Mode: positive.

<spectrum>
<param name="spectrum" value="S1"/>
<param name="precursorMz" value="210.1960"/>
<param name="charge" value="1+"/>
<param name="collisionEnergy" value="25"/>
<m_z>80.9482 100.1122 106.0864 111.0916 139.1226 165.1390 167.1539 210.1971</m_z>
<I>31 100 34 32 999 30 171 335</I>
<ann>"" "C6H14N+" "" "" "C8H15N2+" "" "C10H19N2+" "C12H24N3+ (precursor)"</ann>
</spectrum>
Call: Composition C12H24N3+; not identified further. Estimated probability 0.98. RT 5 s.

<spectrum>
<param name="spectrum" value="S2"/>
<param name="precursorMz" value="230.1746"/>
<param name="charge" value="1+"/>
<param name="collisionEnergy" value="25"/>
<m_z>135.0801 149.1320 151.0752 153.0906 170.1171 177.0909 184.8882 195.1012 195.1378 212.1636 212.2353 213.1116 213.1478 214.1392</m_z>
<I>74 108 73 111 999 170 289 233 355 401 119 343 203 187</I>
<ann>"C9H11O+" "C11H17+" "" "C9H13O2+" "C9H16NO2+" "" "" "" "C12H19O2+" "C12H22NO2+" "" "" "C12H21O3+" ""</ann>
</spectrum>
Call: Composition C12H24NO3+; not identified further. Estimated probability 0.91. RT 14 s.

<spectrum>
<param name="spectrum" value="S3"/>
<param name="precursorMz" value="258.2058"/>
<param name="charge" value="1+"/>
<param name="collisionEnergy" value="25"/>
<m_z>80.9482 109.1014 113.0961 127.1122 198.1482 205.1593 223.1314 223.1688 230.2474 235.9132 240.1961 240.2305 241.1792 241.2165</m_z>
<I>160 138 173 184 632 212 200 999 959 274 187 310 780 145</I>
<ann>"" "C8H13+" "C7H13O+" "C8H15O+" "C11H20NO2+" "C14H21O+" "" "C14H23O2+" "" "" "C14H26NO2+" "" "C14H25O3+" ""</ann>
</spectrum>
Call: Composition C14H28NO3+; not identified further. Estimated probability 0.91. RT 16 s.

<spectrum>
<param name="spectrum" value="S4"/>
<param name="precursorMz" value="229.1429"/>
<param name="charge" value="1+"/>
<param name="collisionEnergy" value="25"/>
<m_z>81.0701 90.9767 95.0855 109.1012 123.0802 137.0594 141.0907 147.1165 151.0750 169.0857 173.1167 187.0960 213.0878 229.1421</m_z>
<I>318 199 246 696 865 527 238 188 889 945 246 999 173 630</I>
<ann>"C6H9+" "" "C7H11+" "C8H13+" "C8H11O+" "" "C8H13O2+" "C11H15+" "C9H11O2+" "C9H13O3+" "C9H17O3+" "C9H15O4+" "" "C12H21O4+ (precursor)"</ann>
</spectrum>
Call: C12H21O4+; most likely C12H20O4 as [M+H]+. No structure assigned. Estimated probability 0.92. RT 44 s.

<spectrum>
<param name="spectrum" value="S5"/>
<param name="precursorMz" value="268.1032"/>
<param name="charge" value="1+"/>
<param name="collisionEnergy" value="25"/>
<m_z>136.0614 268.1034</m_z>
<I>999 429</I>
<ann>"C5H6N5+" "C10H14N5O4+ (precursor)"</ann>
</spectrum>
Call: Composition C10H14N5O4+; not identified further. Estimated probability 0.95. RT 50 s.
Possible structures for C10H13N5O4 [M+H]+ (probability): 0.12 2-(hydroxymethyl)-5-(2-imino-1H-purin-9-yl)oxolane-3,4-diol, N=c1nc2c(c[nH]1)ncn2C1OC(CO)C(O)C1O | 0.07 Adenosine, Nc1ncnc2c1ncn2C1OC(CO)C(O)C1O | 0.07 2-(6-aminopurin-9-yl)-5-methoxyoxolane-3,4-diol, COC1OC(n2cnc3c(N)ncnc32)C(O)C1O | 0.74 not listed

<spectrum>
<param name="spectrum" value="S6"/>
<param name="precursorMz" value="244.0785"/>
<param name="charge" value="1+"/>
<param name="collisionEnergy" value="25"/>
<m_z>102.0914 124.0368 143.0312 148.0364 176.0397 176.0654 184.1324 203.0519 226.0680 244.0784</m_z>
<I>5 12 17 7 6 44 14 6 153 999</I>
<ann>"" "C4H7NNaO2+" "C4H8NaO4+" "" "" "" "" "" "C8H13NNaO5+" "C8H15NNaO6+ (precursor)"</ann>
</spectrum>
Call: C8H15NNaO6+; most likely C8H15NO6 as [M+Na]+. No structure assigned. Likely class: Organooxygen compounds. Estimated probability 1.00. RT 50 s.
Possible structures for C8H15NO6 [M+Na]+ (probability): 0.30 N-Acetyl-D-Mannosamine, CC(=O)NC(C=O)C(O)C(O)C(O)CO | 0.07 N-acetylglucosamine, CC(=O)NC1C(O)OC(CO)C(O)C1O | 0.63 not listed

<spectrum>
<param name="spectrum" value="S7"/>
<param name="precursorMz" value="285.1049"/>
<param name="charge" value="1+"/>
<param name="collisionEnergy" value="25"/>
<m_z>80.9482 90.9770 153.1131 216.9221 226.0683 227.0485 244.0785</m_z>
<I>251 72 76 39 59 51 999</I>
<ann>"" "" "" "" "C8H13NNaO5+" "" "C8H15NNaO6+"</ann>
</spectrum>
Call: Composition C10H18N2NaO6+; not identified further. Another ion of the same compound would help confirm this. Estimated probability 0.96. RT 50 s.

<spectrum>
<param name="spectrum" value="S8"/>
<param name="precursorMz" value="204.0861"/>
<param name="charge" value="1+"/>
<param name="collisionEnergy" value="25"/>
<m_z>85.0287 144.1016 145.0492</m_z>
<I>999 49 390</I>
<ann>"C4H5O2+" "" "C6H9O4+"</ann>
</spectrum>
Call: Composition C8H14NO5+; not identified further. Estimated probability 0.92. RT 50 s.

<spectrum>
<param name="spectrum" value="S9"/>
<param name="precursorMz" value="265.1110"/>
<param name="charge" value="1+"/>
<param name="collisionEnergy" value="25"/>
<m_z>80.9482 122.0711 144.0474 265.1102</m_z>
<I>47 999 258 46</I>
<ann>"" "C6H8N3+" "C6H10NOS+" "C12H17N4OS+ (precursor)"</ann>
</spectrum>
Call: Composition C12H17N4OS+; not identified further. Likely class: Diazines. Estimated probability 1.00. RT 50 s.

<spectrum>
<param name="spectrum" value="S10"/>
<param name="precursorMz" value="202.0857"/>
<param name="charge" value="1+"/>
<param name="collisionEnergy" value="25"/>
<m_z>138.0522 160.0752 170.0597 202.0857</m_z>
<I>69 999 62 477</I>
<ann>"" "C10H10NO+" "C11H8NO+" "C12H12NO2+ (precursor)"</ann>
</spectrum>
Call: Composition C12H12NO2+; not identified further. Likely class: Indoles and derivatives. Estimated probability 1.00. RT 50 s.

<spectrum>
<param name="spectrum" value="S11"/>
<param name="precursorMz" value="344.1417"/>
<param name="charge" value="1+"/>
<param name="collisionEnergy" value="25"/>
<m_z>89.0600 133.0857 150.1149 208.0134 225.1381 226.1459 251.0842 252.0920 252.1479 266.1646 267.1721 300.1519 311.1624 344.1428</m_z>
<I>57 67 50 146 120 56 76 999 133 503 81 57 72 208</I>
<ann>"" "" "" "" "C15H17N2+" "" "C12H15N2O2S+" "C12H16N2O2S+•" "" "C17H20N3+" "" "" "" "C18H22N3O2S+ (precursor)"</ann>
</spectrum>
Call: Level 4: C18H21N3O2S | [M+H]+. RT 53 s.

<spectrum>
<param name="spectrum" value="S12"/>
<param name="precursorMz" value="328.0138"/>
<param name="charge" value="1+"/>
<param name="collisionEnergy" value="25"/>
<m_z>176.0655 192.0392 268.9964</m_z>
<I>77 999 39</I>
<ann>"" "C8H7F3O2+•" ""</ann>
</spectrum>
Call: Level 4: C11H13BrF3NO2 | [M+H]+. RT 53 s.

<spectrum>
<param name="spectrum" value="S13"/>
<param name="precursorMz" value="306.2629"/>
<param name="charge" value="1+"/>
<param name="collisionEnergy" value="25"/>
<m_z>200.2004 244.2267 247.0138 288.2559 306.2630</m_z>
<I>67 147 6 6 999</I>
<ann>"C12H26NO+" "C14H30NO2+" "" "" "C16H36NO4+ (precursor)"</ann>
</spectrum>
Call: C16H36NO4+; most likely C16H35NO4 as [M+H]+. No structure assigned. Estimated probability 0.97. RT 54 s.
Possible structures for C16H35NO4 [M+H]+ (probability): 0.26 2-[2-[2-(2-hydroxyethoxy)ethyl-octylamino]ethoxy]ethanol, CCCCCCCCN(CCOCCO)CCOCCO | 0.10 OCCCCCCCCCCN(CCO)CCOCCO (in silico) | 0.64 not listed

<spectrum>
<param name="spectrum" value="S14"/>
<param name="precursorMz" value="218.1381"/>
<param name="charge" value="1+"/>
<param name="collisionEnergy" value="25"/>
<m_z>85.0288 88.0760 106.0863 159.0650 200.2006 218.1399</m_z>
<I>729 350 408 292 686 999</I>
<ann>"C4H5O2+" "C4H10NO+" "C4H12NO2+" "C7H11O4+" "" "C10H20NO4+ (precursor)"</ann>
</spectrum>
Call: Composition C10H20NO4+; not identified further. Estimated probability 0.99. RT 54 s.

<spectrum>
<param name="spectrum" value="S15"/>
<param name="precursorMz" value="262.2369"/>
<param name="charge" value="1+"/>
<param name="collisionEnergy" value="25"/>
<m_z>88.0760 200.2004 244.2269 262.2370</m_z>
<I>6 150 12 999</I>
<ann>"" "C12H26NO+" "C14H30NO2+" "C14H32NO3+ (precursor)"</ann>
</spectrum>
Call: C14H32NO3+; most likely C14H31NO3 as [M+H]+. No structure assigned. Likely class: Organonitrogen compounds. Estimated probability 0.99. RT 54 s.
Possible structures for C14H31NO3 [M+H]+ (probability): 0.49 2-[2-(2-hydroxyethoxy)ethyl-octylamino]ethanol, CCCCCCCCN(CCO)CCOCCO | 0.51 not listed

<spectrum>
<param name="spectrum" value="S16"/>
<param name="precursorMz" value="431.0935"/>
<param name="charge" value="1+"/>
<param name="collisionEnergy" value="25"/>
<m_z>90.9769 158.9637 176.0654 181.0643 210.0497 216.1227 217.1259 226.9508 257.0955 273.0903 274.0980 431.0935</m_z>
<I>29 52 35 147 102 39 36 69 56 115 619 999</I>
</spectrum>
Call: Unassigned. RT 55 s.

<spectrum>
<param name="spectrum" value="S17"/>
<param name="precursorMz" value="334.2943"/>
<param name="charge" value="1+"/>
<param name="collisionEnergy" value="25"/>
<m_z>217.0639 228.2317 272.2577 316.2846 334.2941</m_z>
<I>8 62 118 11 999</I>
<ann>"" "C14H30NO+" "C16H34NO2+" "C18H38NO3+" "C18H40NO4+ (precursor)"</ann>
</spectrum>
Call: C18H40NO4+; most likely C18H39NO4 as [M+H]+. No structure assigned. Estimated probability 0.94. RT 55 s.
Possible structures for C18H39NO4 [M+H]+ (probability): 0.45 2-[2-[decyl-[2-(2-hydroxyethoxy)ethyl]amino]ethoxy]ethanol, CCCCCCCCCCN(CCOCCO)CCOCCO | 0.05 OCCCCCCCCCCCCN(CCO)CCOCCO (in silico) | 0.50 not listed

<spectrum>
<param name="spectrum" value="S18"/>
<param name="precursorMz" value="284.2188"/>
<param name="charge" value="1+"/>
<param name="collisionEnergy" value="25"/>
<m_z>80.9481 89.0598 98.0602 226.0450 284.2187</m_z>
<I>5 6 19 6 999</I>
<ann>"" "" "C5H8NO+" "" "C14H31NNaO3+ (precursor)"</ann>
</spectrum>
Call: C14H31NNaO3+; most likely C14H31NO3 as [M+Na]+. No structure assigned. Likely class: Organonitrogen compounds. Another ion of the same compound would help confirm this. Estimated probability 0.92. RT 56 s.

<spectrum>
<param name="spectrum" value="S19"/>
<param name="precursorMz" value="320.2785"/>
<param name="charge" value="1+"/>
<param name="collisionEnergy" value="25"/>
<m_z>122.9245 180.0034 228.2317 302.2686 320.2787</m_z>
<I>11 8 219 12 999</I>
<ann>"" "" "C14H30NO+" "C17H36NO3+" "C17H38NO4+ (precursor)"</ann>
</spectrum>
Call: Composition C17H38NO4+; not identified further. Estimated probability 0.91. RT 56 s.
Possible structures for C17H37NO4 [M+H]+ (probability): 0.12 3-[2,3-dihydroxypropyl(undecyl)amino]propane-1,2-diol, CCCCCCCCCCCN(CC(O)CO)CC(O)CO | 0.04 5-(dodecylamino)pentane-1,2,3,4-tetrol, CCCCCCCCCCCCNCC(O)C(O)C(O)CO | 0.84 not listed

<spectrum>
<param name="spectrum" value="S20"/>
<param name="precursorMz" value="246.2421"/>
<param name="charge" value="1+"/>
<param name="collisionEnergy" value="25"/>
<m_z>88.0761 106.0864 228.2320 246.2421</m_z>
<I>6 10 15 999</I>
<ann>"" "" "C14H30NO+" "C14H32NO2+ (precursor)"</ann>
</spectrum>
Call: Composition C14H32NO2+; not identified further. Likely class: Fatty Acyls. Estimated probability 1.00. RT 57 s.

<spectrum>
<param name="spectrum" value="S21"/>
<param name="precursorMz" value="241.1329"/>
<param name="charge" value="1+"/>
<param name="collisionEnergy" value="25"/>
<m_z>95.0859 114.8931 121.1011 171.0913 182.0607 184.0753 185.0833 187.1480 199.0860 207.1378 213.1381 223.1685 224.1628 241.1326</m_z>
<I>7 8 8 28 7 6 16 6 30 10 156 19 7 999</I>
<ann>"C7H11+" "" "C9H13+" "C11H11N2+" "C12H8NO+" "" "C12H11NO+•" "" "C12H11N2O+" "" "C14H17N2+" "" "" "C15H17N2O+ (precursor)"</ann>
</spectrum>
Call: Composition C15H17N2O+; not identified further. Estimated probability 0.91. RT 58 s.

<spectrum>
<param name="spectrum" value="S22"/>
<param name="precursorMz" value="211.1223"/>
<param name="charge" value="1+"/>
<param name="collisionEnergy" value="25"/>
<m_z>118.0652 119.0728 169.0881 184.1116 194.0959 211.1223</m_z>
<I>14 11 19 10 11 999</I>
<ann>"C8H8N+" "C8H9N+•" "C12H11N+•" "C13H14N+" "C14H12N+" "C14H15N2+ (precursor)"</ann>
</spectrum>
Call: Composition C14H15N2+; not identified further. Estimated probability 0.99. RT 61 s.

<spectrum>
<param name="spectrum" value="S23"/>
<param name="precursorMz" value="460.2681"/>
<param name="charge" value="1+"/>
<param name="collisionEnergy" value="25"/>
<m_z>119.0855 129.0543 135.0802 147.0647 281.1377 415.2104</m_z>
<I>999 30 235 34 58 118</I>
<ann>"C9H11+" "" "C9H11O+" "" "C15H21O5+" "C24H31O6+"</ann>
</spectrum>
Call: Level 4: C26H38NO6+. RT 61 s.

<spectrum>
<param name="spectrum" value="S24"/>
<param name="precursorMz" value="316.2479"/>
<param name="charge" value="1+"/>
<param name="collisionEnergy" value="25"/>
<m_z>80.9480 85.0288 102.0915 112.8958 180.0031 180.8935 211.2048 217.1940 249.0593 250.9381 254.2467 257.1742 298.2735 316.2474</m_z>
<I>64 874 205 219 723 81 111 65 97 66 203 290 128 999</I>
<ann>"" "C4H5O2+" "C5H12NO+" "" "" "" "C14H27O+" "" "" "" "" "C14H25O4+" "" "C17H34NO4+ (precursor)"</ann>
</spectrum>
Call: Composition C17H34NO4+; not identified further. Estimated probability 1.00. RT 63 s.

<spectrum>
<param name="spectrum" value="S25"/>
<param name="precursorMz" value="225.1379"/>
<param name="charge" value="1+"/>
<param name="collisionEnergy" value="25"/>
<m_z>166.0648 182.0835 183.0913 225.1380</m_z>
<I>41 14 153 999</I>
<ann>"C12H8N+" "" "C12H11N2+" "C15H17N2+ (precursor)"</ann>
</spectrum>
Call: C15H17N2+; most likely C15H16N2 as [M+H]+. No structure assigned. Estimated probability 0.99. RT 63 s.

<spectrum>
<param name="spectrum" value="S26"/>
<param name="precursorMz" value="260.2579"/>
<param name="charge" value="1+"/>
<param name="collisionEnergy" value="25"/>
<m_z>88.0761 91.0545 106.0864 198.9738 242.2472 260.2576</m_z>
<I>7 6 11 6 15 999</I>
<ann>"" "" "" "" "C15H32NO+" "C15H34NO2+ (precursor)"</ann>
</spectrum>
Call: Composition C15H34NO2+; not identified further. Estimated probability 1.00. RT 63 s.

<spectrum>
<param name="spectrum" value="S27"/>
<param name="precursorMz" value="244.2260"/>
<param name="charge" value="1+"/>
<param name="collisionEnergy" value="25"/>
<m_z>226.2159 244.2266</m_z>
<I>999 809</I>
<ann>"C14H28NO+" "C14H30NO2+ (precursor)"</ann>
</spectrum>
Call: Composition C14H30NO2+; not identified further. Estimated probability 1.00. RT 64 s.

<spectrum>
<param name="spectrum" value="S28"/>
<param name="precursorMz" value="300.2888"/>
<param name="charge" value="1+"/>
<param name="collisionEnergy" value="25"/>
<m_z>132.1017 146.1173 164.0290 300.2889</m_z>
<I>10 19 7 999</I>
<ann>"C6H14NO2+" "C7H16NO2+" "" "C18H38NO2+ (precursor)"</ann>
</spectrum>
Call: Composition C18H38NO2+; not identified further. Estimated probability 0.96. RT 65 s.

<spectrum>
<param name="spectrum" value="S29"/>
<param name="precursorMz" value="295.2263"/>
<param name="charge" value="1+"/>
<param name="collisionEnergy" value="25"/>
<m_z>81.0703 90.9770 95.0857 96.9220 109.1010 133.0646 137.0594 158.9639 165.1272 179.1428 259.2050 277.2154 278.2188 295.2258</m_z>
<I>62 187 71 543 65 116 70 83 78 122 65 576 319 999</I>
<ann>"C6H9+" "" "C7H11+" "" "C8H13+" "C9H9O+" "C8H9O2+" "" "C11H17O+" "C12H19O+" "C18H27O+" "C18H29O2+" "" "C18H31O3+ (precursor)"</ann>
</spectrum>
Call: Composition C18H31O3+; not identified further. Estimated probability 1.00. RT 65 s.

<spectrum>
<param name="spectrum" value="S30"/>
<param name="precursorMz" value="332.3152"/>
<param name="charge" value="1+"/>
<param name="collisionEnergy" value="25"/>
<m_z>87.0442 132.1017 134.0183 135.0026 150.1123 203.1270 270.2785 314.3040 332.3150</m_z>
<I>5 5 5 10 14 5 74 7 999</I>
<ann>"C4H7O2+" "C6H14NO2+" "" "" "C6H16NO3+" "" "C17H36NO+" "" "C19H42NO3+ (precursor)"</ann>
</spectrum>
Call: C19H42NO3+; most likely C19H41NO3 as [M+H]+. No structure assigned. Estimated probability 0.81. RT 72 s.
Possible structures for C19H41NO3 [M+H]+ (probability): 0.20 CCCCCCCCCCCCCN(CCO)CCOCCO (in silico) | 0.80 not listed

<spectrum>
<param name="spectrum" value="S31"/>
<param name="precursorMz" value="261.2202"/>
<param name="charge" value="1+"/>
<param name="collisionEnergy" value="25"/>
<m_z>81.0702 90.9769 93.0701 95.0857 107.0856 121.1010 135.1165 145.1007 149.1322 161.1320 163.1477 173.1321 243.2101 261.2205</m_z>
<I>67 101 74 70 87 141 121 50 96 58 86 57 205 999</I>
<ann>"C6H9+" "" "C7H9+" "C7H11+" "C8H11+" "C9H13+" "C10H15+" "C11H13+" "C11H17+" "C12H17+" "C12H19+" "C13H17+" "C18H27+" "C18H29O+ (precursor)"</ann>
</spectrum>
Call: Composition C18H29O+; not identified further. May be an in-source fragment. Estimated probability 1.00. RT 73 s.

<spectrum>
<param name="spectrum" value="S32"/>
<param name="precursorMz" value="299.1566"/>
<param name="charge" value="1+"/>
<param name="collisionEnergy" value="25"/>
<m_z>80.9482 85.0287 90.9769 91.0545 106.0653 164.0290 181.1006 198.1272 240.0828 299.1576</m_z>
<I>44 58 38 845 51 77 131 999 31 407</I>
<ann>"" "" "" "C7H7+" "C7H8N+" "" "C14H13+" "C14H16N+" "" "C18H23N2S+ (precursor)"</ann>
</spectrum>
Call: Composition C18H23N2S+; not identified further. Likely class: Benzene and substituted derivatives. Estimated probability 0.98. RT 74 s.

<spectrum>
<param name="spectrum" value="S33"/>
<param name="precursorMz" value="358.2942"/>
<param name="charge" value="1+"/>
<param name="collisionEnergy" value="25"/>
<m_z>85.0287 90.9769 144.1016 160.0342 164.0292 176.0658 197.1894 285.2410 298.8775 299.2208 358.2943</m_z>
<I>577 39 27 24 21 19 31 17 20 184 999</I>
<ann>"C4H5O2+" "" "C7H14NO2+" "" "" "" "C13H25O+" "" "" "C17H31O4+" "C20H40NO4+ (precursor)"</ann>
</spectrum>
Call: Fragments are those of a acylcarnitine. Mass fits CAR 13:0, C20H39NO4, as [M+H]+. RT 75 s.

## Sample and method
Source: Homo sapiens
MS platform: ABI Sciex 6600 TripleTOF
Material: Cultured cells
Strain: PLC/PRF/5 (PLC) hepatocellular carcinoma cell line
Genotype: circLARP2 knockout
Run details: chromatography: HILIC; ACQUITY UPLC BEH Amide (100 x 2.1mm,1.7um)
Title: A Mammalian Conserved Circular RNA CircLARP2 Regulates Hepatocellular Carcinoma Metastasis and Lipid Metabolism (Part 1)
